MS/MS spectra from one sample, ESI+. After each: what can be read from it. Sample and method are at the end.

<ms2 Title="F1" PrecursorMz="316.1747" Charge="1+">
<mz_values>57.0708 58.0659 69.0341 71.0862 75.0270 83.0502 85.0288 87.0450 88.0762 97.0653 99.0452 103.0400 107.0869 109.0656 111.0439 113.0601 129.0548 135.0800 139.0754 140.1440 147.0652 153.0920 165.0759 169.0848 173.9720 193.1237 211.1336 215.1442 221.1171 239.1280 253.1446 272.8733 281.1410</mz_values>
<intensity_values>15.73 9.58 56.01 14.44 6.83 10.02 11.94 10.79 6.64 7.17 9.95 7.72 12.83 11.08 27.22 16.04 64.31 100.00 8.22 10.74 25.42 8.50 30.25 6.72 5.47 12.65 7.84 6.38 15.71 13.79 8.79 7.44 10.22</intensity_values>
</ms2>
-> Likely formula C15H22O6 ([M+NH4]+, ion C15H26NO6+). Estimated probability 0.94. RT = 9.4 min Energy setting: 30.
Peaks: 57.0708 = C4H9+ | 69.0341 = C4H5O+ | 71.0862 = C5H11+ | 83.0502 = C5H7O+ | 85.0288 = C4H5O2+ | 87.0450 = C4H7O2+ | 97.0653 = C6H9O+ | 99.0452 = C5H7O2+ | 103.0400 = C4H7O3+ | 107.0869 = C8H11+ | 109.0656 = C7H9O+ | 111.0439 = C6H7O2+ | 113.0601 = C6H9O2+ | 129.0548 = C6H9O3+ | 135.0800 = C9H11O+ | 139.0754 = C8H11O2+ | 147.0652 = C6H11O4+ | 153.0920 = C9H13O2+ | 165.0759 = C6H13O5+ | 193.1237 = C12H17O2+ | 211.1336 = C12H19O3+ | 221.1171 = C13H17O3+ (C2H9NO3 lost) | 239.1280 = C13H19O4+ (C2H7NO2 lost) | 253.1446 = C14H21O4+ (CH5NO2 lost)

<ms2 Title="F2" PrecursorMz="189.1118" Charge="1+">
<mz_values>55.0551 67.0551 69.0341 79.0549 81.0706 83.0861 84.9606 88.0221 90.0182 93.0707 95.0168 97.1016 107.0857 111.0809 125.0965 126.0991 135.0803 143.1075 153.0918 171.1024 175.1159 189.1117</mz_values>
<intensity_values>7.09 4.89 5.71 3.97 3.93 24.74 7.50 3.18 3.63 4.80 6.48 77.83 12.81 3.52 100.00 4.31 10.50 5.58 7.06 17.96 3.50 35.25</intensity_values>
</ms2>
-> [M+H]+, C9H16O4, O=C(O)CCCCCCCC(=O)O, Azelaic acid [level 2]. RT = 10.0 min Energy setting: 30.
Peaks: 55.0551 = C4H7+ | 67.0551 = C5H7+ | 69.0341 = C4H5O+ | 79.0549 = C6H7+ | 81.0706 = C6H9+ | 83.0861 = C6H11+ | 93.0707 = C7H9+ (C2H8O4 lost) | 97.1016 = C7H13+ (C2H4O4 lost) | 107.0857 = C8H11+ (CH6O4 lost) | 111.0809 = C7H11O+ (C2H6O3 lost) | 125.0965 = C8H13O+ (CH2O2 + H2O lost) | 135.0803 = C9H11O+ (3 H2O lost) | 143.1075 = C8H15O2+ (CH2O2 lost) | 153.0918 = C9H13O2+ (2 H2O lost) | 171.1024 = C9H15O3+ (H2O lost) | 189.1117 = C9H17O4+ (precursor)

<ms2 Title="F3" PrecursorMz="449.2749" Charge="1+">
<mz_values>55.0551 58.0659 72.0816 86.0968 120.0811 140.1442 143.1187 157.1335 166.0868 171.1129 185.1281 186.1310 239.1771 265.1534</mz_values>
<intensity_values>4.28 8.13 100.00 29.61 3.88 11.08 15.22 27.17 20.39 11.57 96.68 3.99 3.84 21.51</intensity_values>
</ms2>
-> Likely formula C23H36N4O5 ([M+H]+, ion C23H37N4O5+). Class: Polypeptides. Estimated probability 0.98. RT = 9.4 min Energy setting: 30.
Peaks: 55.0551 = C4H7+ | 58.0659 = C3H8N+ | 72.0816 = C4H10N+ | 86.0968 = C5H12N+ | 140.1442 = C9H18N+ | 143.1187 = C7H15N2O+ | 157.1335 = C8H17N2O+ | 166.0868 = C9H12NO2+ | 171.1129 = C8H15N2O2+

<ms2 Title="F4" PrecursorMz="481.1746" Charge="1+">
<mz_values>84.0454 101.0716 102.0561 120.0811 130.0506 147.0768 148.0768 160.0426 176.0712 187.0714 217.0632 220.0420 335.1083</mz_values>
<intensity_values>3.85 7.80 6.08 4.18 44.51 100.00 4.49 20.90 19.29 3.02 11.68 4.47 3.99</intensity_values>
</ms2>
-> Likely formula C21H28N4O7S ([M+H]+, ion C21H29N4O7S+). Class: Carboxylic acids and derivatives. Estimated probability 0.95. RT = 9.4 min Energy setting: 30.
Ranked candidates for C21H28N4O7S [M+H]+: CC1(C)SC(C(NC(=O)Cc2ccccc2)C(=O)NC(CCC(N)=O)C(=O)O)NC1C(=O)O (in silico), p=0.19 | other, p=0.81
Peaks: 101.0716 = C4H9N2O+ | 102.0561 = C4H8NO2+ | 120.0811 = C8H10N+ | 130.0506 = C5H8NO3+ | 147.0768 = C5H11N2O3+ | 148.0768 = C9H10NO+ | 160.0426 = C6H10NO2S+ | 176.0712 = C10H10NO2+

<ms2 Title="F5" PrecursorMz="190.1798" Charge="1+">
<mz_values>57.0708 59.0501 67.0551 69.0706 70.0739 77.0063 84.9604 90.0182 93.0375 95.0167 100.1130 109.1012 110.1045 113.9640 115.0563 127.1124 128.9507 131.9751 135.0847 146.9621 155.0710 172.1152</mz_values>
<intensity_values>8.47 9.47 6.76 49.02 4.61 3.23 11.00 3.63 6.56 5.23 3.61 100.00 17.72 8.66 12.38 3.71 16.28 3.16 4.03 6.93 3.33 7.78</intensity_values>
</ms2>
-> Likely formula C10H20O2 ([M+NH4]+, ion C10H24NO2+). Estimated probability 0.97. RT = 9.2 min Energy setting: 30.
Peaks: 57.0708 = C4H9+ | 59.0501 = C3H7O+ | 67.0551 = C5H7+ | 69.0706 = C5H9+ | 109.1012 = C8H13+ (C2H11NO2 lost)

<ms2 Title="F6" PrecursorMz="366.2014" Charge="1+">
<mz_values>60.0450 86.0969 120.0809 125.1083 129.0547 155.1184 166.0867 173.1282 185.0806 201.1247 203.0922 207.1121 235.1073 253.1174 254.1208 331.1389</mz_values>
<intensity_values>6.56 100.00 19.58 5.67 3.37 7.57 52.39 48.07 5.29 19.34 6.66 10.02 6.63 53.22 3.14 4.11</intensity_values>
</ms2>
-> Likely formula C18H27N3O5 ([M+H]+, ion C18H28N3O5+). Class: Polypeptides. Estimated probability 0.97. RT = 8.8 min Energy setting: 30.
Ranked candidates for C18H27N3O5 [M+H]+: Ile-Ser-Phe, CCC(C)C(N)C(=O)NC(CO)C(=O)NC(Cc1ccccc1)C(=O)O, p=0.50 | Leu-Ser-Phe, CC(C)CC(N)C(=O)NC(CO)C(=O)NC(Cc1ccccc1)C(=O)O, p=0.12 | other, p=0.38
Peaks: 60.0450 = C2H6NO+ | 86.0969 = C5H12N+ | 120.0809 = C8H10N+ | 125.1083 = C7H13N2+ | 155.1184 = C8H15N2O+ | 166.0867 = C9H12NO2+ | 173.1282 = C8H17N2O2+ | 201.1247 = C9H17N2O3+ | 203.0922 = C9H15O5+

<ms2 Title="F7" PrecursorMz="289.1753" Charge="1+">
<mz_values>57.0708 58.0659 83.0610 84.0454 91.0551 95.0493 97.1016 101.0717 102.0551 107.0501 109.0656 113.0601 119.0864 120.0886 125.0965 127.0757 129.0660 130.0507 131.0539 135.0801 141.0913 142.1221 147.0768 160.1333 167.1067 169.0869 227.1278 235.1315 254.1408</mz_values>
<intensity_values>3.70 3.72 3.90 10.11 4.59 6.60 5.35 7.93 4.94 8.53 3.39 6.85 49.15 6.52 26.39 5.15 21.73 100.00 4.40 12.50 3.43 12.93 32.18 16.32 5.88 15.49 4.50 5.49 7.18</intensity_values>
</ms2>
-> Likely formula C13H24N2O5 ([M+H]+, ion C13H25N2O5+). Class: Carboxylic acids and derivatives. Estimated probability 0.93. RT = 8.8 min Energy setting: 30.
Ranked candidates for C13H24N2O5 [M+H]+: 5-amino-2-(3-hydroxyoctanoylamino)-5-oxopentanoic acid, CCCCCC(O)CC(=O)NC(CCC(N)=O)C(=O)O (in silico), p=0.20 | other, p=0.80
Peaks: 84.0454 = C4H6NO+ | 91.0551 = C7H7+ | 95.0493 = C6H7O+ | 97.1016 = C7H13+ | 101.0717 = C4H9N2O+ | 102.0551 = C4H8NO2+ | 107.0501 = C7H7O+ | 113.0601 = C6H9O2+ | 119.0864 = C9H11+ | 125.0965 = C8H13O+ | 127.0757 = C7H11O2+ | 129.0660 = C5H9N2O2+ | 130.0507 = C5H8NO3+ | 135.0801 = C9H11O+ | 147.0768 = C5H11N2O3+ | 160.1333 = C8H18NO2+ | 167.1067 = C10H15O2+ | 169.0869 = C9H13O3+ | 227.1278 = C12H19O4+ (CH6N2O lost)

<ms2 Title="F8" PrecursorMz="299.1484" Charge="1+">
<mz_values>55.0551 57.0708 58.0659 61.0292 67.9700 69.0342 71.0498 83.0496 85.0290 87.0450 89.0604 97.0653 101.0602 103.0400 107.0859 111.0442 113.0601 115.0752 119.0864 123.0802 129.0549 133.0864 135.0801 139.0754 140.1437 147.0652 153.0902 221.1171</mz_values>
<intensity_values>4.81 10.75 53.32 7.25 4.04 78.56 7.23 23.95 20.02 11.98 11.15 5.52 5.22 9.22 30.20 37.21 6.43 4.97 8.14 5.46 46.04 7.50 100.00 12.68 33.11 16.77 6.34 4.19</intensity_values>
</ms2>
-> Likely formula C15H22O6 ([M+H]+, ion C15H23O6+). Estimated probability 0.94. RT = 9.4 min Energy setting: 30.
Ranked candidates for C15H22O6 [M+H]+: Cc1ccc(C2OCC(O)C(C(O)C(O)CO)O2)cc1C, p=0.14 | Cc1ccc(C2OC(CO)C(O)C(C(O)CO)O2)cc1C, p=0.11 | Cc1ccc(C2OCC(O)C(C(O)C(O)CO)O2)c(C)c1, p=0.05 | other, p=0.70
Peaks: 55.0551 = C4H7+ | 57.0708 = C4H9+ | 61.0292 = C2H5O2+ | 69.0342 = C4H5O+ | 71.0498 = C4H7O+ | 83.0496 = C5H7O+ | 85.0290 = C4H5O2+ | 87.0450 = C4H7O2+ | 89.0604 = C4H9O2+ | 97.0653 = C6H9O+ | 101.0602 = C5H9O2+ | 103.0400 = C4H7O3+ | 107.0859 = C8H11+ | 111.0442 = C6H7O2+ | 113.0601 = C6H9O2+ | 115.0752 = C6H11O2+ | 119.0864 = C9H11+ | 123.0802 = C8H11O+ | 129.0549 = C6H9O3+ | 133.0864 = C6H13O3+ | 135.0801 = C9H11O+ | 139.0754 = C8H11O2+ | 147.0652 = C6H11O4+ | 221.1171 = C13H17O3+ (C2H6O3 lost)

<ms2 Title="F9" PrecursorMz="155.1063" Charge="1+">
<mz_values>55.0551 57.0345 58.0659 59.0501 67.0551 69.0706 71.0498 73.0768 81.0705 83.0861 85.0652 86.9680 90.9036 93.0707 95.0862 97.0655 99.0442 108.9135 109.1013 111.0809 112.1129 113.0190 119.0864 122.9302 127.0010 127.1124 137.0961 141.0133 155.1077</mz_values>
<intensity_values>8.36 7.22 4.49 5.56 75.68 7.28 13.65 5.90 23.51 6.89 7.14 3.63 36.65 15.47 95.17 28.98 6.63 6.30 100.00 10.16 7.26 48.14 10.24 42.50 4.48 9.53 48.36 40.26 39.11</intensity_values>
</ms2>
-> Likely formula C9H14O2 ([M+H]+, ion C9H15O2+). Estimated probability 0.96. RT = 10.1 min Energy setting: 30.
Peaks: 55.0551 = C4H7+ | 57.0345 = C3H5O+ (C6H10O lost) | 59.0501 = C3H7O+ (C6H8O lost) | 67.0551 = C5H7+ (C4H8O2 lost) | 69.0706 = C5H9+ (C4H6O2 lost) | 71.0498 = C4H7O+ (C5H8O lost) | 81.0705 = C6H9+ (C3H6O2 lost) | 83.0861 = C6H11+ (C3H4O2 lost) | 85.0652 = C5H9O+ (C4H6O lost) | 93.0707 = C7H9+ (C2H6O2 lost) | 95.0862 = C7H11+ (C2H4O2 lost) | 97.0655 = C6H9O+ (C3H6O lost) | 99.0442 = C5H7O2+ (C4H8 lost) | 109.1013 = C8H13+ (CH2O2 lost) | 111.0809 = C7H11O+ (C2H4O lost) | 119.0864 = C9H11+ (2 H2O lost) | 127.1124 = C8H15O+ (CO lost) | 137.0961 = C9H13O+ (H2O lost) | 155.1077 = C9H15O2+ (precursor)

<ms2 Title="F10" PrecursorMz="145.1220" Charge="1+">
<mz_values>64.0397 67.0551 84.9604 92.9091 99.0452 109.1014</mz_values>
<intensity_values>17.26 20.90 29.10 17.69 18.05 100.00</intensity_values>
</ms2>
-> The ion is C8H17O2+. Estimated probability 0.99. RT = 9.1 min Energy setting: 30.
Peaks: 67.0551 = C5H7+ (C3H10O2 lost) | 109.1014 = C8H13+ (2 H2O lost)

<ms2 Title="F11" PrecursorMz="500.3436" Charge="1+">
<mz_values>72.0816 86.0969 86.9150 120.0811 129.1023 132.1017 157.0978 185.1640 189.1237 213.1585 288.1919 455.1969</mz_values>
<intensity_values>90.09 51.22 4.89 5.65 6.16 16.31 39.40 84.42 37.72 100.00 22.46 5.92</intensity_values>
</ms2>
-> Likely formula C24H45N5O6 ([M+H]+, ion C24H46N5O6+). Estimated probability 0.95. RT = 10.1 min Energy setting: 30.
Ranked candidates for C24H45N5O6 [M+H]+: CC(C)CC(N)C(=O)NC(C(=O)NC(C(=O)NC(CC(C)C)C(=O)NCC(=O)O)C(C)C)C(C)C (in silico), p=0.06 | CCC(C)C(NC(=O)C(N)C(C)C)C(=O)NC(C(=O)NC(C(=O)NCC(=O)O)C(C)CC)C(C)C, p=0.04 | other, p=0.90
Peaks: 72.0816 = C4H10N+ | 86.0969 = C5H12N+ | 120.0811 = C8H10N+ | 129.1023 = C6H13N2O+ | 132.1017 = C6H14NO2+ | 157.0978 = C7H13N2O2+ | 189.1237 = C8H17N2O3+ | 288.1919 = C13H26N3O4+

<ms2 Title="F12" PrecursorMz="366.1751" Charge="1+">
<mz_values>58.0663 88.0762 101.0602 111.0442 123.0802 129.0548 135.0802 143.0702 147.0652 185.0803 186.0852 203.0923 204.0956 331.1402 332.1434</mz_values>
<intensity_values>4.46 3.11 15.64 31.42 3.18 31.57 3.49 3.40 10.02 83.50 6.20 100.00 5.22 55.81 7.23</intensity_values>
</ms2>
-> Likely formula C15H24O9 ([M+NH4]+, ion C15H28NO9+). Estimated probability 1.00. RT = 8.8 min Energy setting: 30.
Ranked candidates for C15H24O9 [M+NH4]+: O=C(O)CCCCC(=O)OCC(CO)OC(=O)CCCCC(=O)O, p=0.30 | O=C(O)CCCCC(=O)OCC(O)COC(=O)CCCCC(=O)O (in silico), p=0.10 | other, p=0.60
Peaks: 101.0602 = C5H9O2+ | 111.0442 = C6H7O2+ | 129.0548 = C6H9O3+ | 147.0652 = C6H11O4+ | 203.0923 = C9H15O5+ | 331.1402 = C15H23O8+ (H2O + NH3 lost)

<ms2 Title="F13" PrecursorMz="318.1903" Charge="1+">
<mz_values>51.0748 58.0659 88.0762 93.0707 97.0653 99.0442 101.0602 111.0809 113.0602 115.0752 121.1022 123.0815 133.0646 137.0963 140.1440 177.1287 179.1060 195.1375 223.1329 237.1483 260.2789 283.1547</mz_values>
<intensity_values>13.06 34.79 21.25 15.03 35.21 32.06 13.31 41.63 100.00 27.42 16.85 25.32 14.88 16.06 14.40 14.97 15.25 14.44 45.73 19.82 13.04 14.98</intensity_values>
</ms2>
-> The ion is C15H28NO6+. Estimated probability 0.95. RT = 10.2 min Energy setting: 30.
Peaks: 93.0707 = C7H9+ | 97.0653 = C6H9O+ | 99.0442 = C5H7O2+ | 101.0602 = C5H9O2+ | 111.0809 = C7H11O+ | 113.0602 = C6H9O2+ | 115.0752 = C6H11O2+ | 121.1022 = C9H13+ | 123.0815 = C8H11O+ | 133.0646 = C9H9O+ | 137.0963 = C9H13O+ | 177.1287 = C12H17O+ | 223.1329 = C13H19O3+ (C2H9NO3 lost) | 283.1547 = C15H23O5+ (H2O + NH3 lost)

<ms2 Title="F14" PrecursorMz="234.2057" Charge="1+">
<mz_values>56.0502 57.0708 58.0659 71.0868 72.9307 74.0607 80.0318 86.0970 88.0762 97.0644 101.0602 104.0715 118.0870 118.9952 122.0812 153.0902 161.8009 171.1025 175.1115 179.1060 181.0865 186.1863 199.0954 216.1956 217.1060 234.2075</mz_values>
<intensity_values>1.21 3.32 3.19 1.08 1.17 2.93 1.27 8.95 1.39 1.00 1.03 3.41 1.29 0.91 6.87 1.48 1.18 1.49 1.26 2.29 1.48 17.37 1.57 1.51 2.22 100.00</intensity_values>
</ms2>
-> The ion is C12H28NO3+. Class: Organonitrogen compounds. Estimated probability 1.00. RT = 10.0 min Energy setting: 30.
Ranked candidates for C12H28NO3 [M]+: CCCCCCCC[N+](CO)(CO)CCO (in silico), p=0.06 | CCCCCCCC[N+](O)(CCO)CCO (in silico), p=0.05 | other, p=0.89
Peaks: 56.0502 = C3H6N+ | 57.0708 = C4H9+ | 58.0659 = C3H8N+ | 71.0868 = C5H11+ | 74.0607 = C3H8NO+ | 86.0970 = C5H12N+ | 88.0762 = C4H10NO+ | 97.0644 = C6H9O+ | 101.0602 = C5H9O2+ | 104.0715 = C4H10NO2+ | 118.0870 = C5H12NO2+ | 122.0812 = C4H12NO3+ | 186.1863 = C11H24NO+ (CH4O2 lost) | 234.2075 = C12H28NO3+ (precursor)

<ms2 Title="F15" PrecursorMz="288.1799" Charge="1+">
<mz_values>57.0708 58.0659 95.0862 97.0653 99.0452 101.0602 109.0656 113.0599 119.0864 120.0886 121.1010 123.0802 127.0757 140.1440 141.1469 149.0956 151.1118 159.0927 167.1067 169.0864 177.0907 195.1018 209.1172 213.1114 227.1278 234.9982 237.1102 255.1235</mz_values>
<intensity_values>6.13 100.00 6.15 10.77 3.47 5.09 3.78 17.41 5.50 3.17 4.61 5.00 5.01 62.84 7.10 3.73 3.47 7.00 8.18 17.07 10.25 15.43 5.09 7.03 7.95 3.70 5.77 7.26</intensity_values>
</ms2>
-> The ion is C14H26NO5+. Estimated probability 0.94. RT = 9.2 min Energy setting: 30.
Peaks: 57.0708 = C4H9+ | 58.0659 = C3H8N+ | 95.0862 = C7H11+ | 97.0653 = C6H9O+ | 101.0602 = C5H9O2+ | 113.0599 = C6H9O2+ | 119.0864 = C9H11+ | 121.1010 = C9H13+ | 123.0802 = C8H11O+ | 127.0757 = C7H11O2+ | 140.1440 = C9H18N+ | 167.1067 = C10H15O2+ | 169.0864 = C9H13O3+ | 177.0907 = C11H13O2+ | 195.1018 = C11H15O3+ (C3H11NO2 lost) | 209.1172 = C12H17O3+ (C2H9NO2 lost) | 227.1278 = C12H19O4+ (C2H7NO lost)

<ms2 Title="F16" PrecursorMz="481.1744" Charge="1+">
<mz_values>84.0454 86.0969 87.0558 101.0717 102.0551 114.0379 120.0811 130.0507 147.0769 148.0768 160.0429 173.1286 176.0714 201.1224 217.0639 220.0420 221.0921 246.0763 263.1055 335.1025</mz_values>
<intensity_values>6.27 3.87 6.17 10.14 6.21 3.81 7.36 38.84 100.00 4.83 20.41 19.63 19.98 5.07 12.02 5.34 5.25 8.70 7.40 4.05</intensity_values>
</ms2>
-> Likely formula C21H28N4O7S ([M+H]+, ion C21H29N4O7S+). Class: Carboxylic acids and derivatives. Estimated probability 0.92. RT = 8.8 min Energy setting: 30.
Ranked candidates for C21H28N4O7S [M+H]+: CC1(C)SC(C(NC(=O)Cc2ccccc2)C(=O)NC(CCC(N)=O)C(=O)O)NC1C(=O)O (in silico), p=0.19 | other, p=0.81
Peaks: 84.0454 = C4H6NO+ | 87.0558 = C3H7N2O+ | 101.0717 = C4H9N2O+ | 102.0551 = C4H8NO2+ | 120.0811 = C8H10N+ | 130.0507 = C5H8NO3+ | 147.0769 = C5H11N2O3+ | 148.0768 = C9H10NO+ | 160.0429 = C6H10NO2S+ | 173.1286 = C8H17N2O2+ | 176.0714 = C10H10NO2+ | 221.0921 = C11H13N2O3+ | 335.1025 = C11H19N4O6S+

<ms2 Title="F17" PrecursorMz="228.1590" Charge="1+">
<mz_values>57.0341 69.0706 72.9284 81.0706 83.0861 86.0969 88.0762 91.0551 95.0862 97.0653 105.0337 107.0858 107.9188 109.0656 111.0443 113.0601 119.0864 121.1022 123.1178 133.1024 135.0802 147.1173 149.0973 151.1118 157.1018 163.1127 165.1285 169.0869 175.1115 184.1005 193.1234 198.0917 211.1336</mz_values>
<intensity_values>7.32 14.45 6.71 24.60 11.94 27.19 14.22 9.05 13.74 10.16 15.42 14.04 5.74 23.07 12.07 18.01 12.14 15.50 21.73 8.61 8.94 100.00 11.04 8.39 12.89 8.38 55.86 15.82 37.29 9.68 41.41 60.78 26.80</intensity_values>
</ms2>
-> The ion is C12H22NO3+. Estimated probability 1.00. RT = 9.4 min Energy setting: 30.
Peaks: 57.0341 = C3H5O+ | 69.0706 = C5H9+ | 81.0706 = C6H9+ | 83.0861 = C6H11+ | 91.0551 = C7H7+ | 95.0862 = C7H11+ | 97.0653 = C6H9O+ | 105.0337 = C7H5O+ | 107.0858 = C8H11+ | 109.0656 = C7H9O+ | 111.0443 = C6H7O2+ | 113.0601 = C6H9O2+ | 119.0864 = C9H11+ | 121.1022 = C9H13+ | 123.1178 = C9H15+ | 133.1024 = C10H13+ (C2H9NO3 lost) | 135.0802 = C9H11O+ (C3H11NO2 lost) | 147.1173 = C11H15+ (CH7NO3 lost) | 149.0973 = C10H13O+ (C2H9NO2 lost) | 151.1118 = C10H15O+ (C2H7NO2 lost) | 157.1018 = C12H13+ (H9NO3 lost) | 163.1127 = C11H15O+ (CH7NO2 lost) | 165.1285 = C11H17O+ (CH5NO2 lost) | 169.0869 = C9H13O3+ (C3H9N lost) | 175.1115 = C12H15O+ (2 H2O + NH3 lost) | 193.1234 = C12H17O2+ (H2O + NH3 lost) | 211.1336 = C12H19O3+ (NH3 lost)

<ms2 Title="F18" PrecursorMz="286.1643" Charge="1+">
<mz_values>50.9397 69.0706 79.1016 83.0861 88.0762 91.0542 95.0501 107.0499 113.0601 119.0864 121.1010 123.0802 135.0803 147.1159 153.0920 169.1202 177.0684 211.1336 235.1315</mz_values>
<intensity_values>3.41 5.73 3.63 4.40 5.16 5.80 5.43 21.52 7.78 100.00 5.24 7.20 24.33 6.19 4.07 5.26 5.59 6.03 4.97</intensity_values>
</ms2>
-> The ion is C14H24NO5+. Estimated probability 1.00. RT = 9.8 min Energy setting: 30.
Peaks: 69.0706 = C5H9+ | 83.0861 = C6H11+ | 91.0542 = C7H7+ | 95.0501 = C6H7O+ | 107.0499 = C7H7O+ | 113.0601 = C6H9O2+ | 119.0864 = C9H11+ | 121.1010 = C9H13+ | 123.0802 = C8H11O+ | 135.0803 = C9H11O+ | 153.0920 = C9H13O2+ | 211.1336 = C12H19O3+ (C2H5NO2 lost)

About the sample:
Source: Homo sapiens
Acquired on: Agilent 6545 QTOF
Strain: MDA-MB-231
Genotype: KDM2B knockdown (shKDM2B)
Extract: 80% methanol
Material: breast cancer cells
Sample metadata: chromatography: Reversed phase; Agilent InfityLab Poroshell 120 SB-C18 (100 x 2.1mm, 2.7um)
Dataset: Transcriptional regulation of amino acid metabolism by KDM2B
